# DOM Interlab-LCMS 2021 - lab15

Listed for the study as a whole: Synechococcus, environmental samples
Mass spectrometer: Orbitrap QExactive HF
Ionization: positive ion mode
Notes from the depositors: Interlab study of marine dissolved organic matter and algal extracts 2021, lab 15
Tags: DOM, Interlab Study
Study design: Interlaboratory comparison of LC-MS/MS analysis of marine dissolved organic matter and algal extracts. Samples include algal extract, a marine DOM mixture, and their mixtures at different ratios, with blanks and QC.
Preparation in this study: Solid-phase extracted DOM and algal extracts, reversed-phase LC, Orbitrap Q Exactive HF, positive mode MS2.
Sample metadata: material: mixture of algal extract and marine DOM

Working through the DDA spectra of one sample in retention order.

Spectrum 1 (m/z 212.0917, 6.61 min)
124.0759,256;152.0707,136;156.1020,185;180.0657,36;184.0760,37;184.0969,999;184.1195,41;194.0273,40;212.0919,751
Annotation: Composition C10H14NO4+; not identified further. (p = 0.99)

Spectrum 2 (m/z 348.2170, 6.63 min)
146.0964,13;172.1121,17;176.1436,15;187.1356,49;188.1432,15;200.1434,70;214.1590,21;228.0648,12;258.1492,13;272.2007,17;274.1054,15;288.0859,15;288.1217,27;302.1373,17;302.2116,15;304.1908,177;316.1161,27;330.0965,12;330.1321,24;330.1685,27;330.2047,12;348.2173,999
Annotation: Composition C20H30NO4+; not identified further. (p = 0.99)

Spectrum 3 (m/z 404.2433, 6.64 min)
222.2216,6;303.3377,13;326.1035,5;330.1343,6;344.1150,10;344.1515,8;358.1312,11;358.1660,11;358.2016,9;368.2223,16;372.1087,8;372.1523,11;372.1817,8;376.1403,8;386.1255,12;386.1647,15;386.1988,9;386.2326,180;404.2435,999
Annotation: Ion C23H34NO5+, likely [M+H]+ of C23H33NO5; structure open. (p = 0.90)

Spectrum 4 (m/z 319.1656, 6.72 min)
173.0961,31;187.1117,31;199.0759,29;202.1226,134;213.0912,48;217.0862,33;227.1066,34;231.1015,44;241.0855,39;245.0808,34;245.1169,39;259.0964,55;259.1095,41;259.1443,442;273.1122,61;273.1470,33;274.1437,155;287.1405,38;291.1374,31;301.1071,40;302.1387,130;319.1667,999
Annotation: Tentative composition C17H23N2O4+. (p = 0.79)

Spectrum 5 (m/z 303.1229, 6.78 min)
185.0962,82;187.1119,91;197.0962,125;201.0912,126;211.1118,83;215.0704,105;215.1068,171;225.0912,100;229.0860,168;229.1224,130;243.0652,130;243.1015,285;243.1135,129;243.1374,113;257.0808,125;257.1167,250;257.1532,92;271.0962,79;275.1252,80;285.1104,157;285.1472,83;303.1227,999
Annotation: Composition C17H19O5+; not identified further. (p = 0.99)

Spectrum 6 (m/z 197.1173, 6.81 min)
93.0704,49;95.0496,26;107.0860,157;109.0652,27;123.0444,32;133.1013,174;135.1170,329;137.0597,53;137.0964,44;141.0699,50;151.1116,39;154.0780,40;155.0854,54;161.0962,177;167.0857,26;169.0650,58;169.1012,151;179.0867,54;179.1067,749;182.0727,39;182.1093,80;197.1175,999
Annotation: C11H16O3, [M+H]+: Loliolide or an isomer (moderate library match). CC1(C)CC(O)CC2(C)OC(=O)C=C12

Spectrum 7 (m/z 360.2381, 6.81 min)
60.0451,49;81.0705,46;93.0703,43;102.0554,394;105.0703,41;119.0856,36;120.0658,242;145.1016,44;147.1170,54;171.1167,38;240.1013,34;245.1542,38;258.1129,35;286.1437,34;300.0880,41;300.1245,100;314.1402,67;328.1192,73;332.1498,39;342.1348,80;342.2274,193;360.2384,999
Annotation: Ion C18H34NO6+, likely [M+H]+ of C18H33NO6; structure open. (p = 0.83)

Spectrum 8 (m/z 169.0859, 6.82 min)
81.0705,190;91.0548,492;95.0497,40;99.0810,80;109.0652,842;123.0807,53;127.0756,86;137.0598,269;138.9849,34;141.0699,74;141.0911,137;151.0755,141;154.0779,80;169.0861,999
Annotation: Composition C9H13O3+; not identified further. (p = 1.00)

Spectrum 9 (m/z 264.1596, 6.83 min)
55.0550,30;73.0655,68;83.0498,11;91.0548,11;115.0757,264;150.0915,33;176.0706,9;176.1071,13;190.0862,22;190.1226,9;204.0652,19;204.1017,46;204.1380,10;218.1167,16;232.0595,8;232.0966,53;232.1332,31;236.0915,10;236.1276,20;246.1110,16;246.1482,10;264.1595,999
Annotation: Composition C15H22NO3+; not identified further. (p = 0.99)

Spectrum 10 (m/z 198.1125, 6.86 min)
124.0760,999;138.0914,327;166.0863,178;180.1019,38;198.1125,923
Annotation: Ion C10H16NO3+, likely [M+H]+ of C10H15NO3; structure open. (p = 0.73)

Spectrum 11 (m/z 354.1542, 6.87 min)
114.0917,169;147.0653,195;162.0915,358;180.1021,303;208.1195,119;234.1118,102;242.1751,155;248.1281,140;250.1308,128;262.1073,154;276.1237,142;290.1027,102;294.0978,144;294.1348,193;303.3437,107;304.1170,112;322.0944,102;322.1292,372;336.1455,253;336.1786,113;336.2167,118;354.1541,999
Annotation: Ion C17H24NO7+, likely [M+H]+ of C17H23NO7; structure open. (p = 0.83)

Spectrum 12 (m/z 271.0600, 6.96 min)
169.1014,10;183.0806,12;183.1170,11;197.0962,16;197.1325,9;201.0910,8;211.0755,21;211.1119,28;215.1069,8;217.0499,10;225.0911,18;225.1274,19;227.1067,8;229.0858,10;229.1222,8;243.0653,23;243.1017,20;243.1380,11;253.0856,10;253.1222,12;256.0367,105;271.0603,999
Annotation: Composition C15H11O5+; not identified further. (p = 0.98)

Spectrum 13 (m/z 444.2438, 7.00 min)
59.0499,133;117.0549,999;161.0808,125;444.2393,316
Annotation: Ion C18H38NO11+, likely [M+NH4]+ of C18H34O11; structure open. (p = 0.96).
Ranked candidates for C18H34O11 [M+NH4]+: COC(=O)COCCOCCOCCOCCOCCOCCOCC(=O)OC 0.46; O=C(O)CCOCCOCCOCCOCCOCCOCCOCCC(=O)O 0.05; not listed 0.49

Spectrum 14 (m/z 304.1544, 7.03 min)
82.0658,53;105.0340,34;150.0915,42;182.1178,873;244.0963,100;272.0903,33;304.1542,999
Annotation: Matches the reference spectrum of Cocaine. Formula C17H21NO4, ion [M+H]+, structure COC(=O)C1C(OC(=O)c2ccccc2)CC2CCC1N2C. No standard was run, so an isomer is possible.

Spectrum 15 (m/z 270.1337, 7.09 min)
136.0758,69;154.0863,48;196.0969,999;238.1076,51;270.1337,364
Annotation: Composition C13H20NO5+; not identified further. (p = 1.00)

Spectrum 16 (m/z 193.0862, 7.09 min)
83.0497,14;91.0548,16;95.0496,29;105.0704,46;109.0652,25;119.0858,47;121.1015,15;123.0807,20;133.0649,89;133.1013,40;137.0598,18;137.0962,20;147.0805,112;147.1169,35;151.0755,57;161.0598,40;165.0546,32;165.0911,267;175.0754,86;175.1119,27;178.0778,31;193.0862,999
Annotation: Composition C11H13O3+; not identified further. (p = 1.00)

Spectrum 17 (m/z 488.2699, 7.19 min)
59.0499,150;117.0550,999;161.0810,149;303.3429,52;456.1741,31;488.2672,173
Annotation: Ion C20H42NO12+, likely [M+NH4]+ of C20H38O12; structure open. (p = 0.91).
Ranked candidates for C20H38O12 [M+NH4]+: COC(=O)COCCOCCOCCOCCOCCOCCOCCOCC(=O)OC 0.46; O=C(O)CCOCCOCCOCCOCCOCCOCCOCCOCCC(=O)O 0.08; not listed 0.46

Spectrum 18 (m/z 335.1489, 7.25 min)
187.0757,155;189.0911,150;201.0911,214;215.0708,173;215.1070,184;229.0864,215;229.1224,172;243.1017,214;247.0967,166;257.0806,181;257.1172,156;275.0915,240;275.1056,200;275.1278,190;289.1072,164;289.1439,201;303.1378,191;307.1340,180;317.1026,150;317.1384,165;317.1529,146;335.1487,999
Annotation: Composition C18H23O6+; not identified further. (p = 0.99)

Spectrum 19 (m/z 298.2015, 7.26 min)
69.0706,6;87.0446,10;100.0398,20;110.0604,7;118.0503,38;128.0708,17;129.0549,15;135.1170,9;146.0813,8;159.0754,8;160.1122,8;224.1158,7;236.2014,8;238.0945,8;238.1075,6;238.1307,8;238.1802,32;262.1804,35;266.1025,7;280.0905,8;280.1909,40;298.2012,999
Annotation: Composition C16H28NO4+; not identified further. (p = 0.97)

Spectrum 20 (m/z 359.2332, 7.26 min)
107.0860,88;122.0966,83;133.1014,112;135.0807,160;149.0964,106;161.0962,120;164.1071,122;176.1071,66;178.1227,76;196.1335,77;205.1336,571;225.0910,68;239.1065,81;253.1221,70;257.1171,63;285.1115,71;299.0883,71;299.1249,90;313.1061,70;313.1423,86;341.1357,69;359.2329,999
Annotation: Level 4: C21H30N2O3 | [M+H]+.

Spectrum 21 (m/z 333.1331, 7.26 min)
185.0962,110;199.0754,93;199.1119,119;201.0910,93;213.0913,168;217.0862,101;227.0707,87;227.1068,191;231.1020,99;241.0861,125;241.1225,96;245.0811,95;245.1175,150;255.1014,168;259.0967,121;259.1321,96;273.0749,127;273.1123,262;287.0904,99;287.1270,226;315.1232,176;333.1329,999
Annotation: Ion C18H21O6+, likely [M+H]+ of C18H20O6; structure open. (p = 0.92)

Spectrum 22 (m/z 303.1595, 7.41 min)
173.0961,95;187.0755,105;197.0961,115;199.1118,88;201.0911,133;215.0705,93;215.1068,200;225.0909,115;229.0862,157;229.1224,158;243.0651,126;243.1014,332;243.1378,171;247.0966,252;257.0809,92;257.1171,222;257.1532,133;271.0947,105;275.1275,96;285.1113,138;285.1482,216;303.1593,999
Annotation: Tentative composition C18H23O4+. (p = 0.86)

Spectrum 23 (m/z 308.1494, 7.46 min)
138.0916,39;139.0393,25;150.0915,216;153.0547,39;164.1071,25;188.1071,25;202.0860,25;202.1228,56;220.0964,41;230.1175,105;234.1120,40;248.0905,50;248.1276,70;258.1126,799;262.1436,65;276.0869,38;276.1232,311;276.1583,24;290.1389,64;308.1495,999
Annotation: Ion C16H22NO5+, likely [M+H]+ of C16H21NO5; structure open. (p = 0.90)

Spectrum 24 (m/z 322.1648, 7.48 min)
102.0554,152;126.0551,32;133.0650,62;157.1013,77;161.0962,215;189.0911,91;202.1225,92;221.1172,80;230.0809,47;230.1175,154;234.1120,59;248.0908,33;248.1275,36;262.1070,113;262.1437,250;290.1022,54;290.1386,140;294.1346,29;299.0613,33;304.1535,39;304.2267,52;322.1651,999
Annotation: Composition C17H24NO5+; not identified further. (p = 0.99)

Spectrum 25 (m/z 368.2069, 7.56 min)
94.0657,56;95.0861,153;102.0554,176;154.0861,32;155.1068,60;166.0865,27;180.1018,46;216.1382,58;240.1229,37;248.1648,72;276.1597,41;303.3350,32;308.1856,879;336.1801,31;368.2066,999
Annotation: Ion C19H30NO6+, likely [M+H]+ of C19H29NO6; structure open. (p = 0.90)
